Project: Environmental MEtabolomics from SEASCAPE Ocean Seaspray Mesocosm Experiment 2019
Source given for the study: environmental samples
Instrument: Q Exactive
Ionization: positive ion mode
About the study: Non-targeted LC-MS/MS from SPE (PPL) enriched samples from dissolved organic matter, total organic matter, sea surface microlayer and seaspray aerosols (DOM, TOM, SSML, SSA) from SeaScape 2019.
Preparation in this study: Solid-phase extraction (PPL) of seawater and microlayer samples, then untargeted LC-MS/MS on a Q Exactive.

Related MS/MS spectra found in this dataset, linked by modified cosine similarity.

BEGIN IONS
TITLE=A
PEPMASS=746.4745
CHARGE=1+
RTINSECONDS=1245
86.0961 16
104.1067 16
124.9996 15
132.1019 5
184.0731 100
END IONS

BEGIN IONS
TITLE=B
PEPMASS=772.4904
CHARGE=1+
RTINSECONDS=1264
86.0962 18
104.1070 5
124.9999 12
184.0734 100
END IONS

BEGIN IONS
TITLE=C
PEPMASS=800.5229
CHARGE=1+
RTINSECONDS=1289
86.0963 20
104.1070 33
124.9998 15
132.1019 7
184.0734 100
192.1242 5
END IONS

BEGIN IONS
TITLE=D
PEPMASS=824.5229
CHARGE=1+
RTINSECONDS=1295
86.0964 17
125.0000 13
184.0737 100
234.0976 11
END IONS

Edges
D - B: 52.0325 (+C4H4)
B - A: 26.0159 (+C2H2)
C - B: 28.0325 (+C2H4)

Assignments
D: Lipid: PC 40:11 (C48H74NO8P, [M+H]+).
B: [M+H]+ of PC 36:9, C44H70NO8P (rule-based lipid annotation).
A: Fragments are those of a phosphatidylcholine. Mass fits PC 34:8, C42H68NO8P, as [M+H]+. Sum composition; the individual chains are not resolved.
C: [M+H]+ of PC 38:9, C46H74NO8P (rule-based lipid annotation). Sum composition; the individual chains are not resolved.
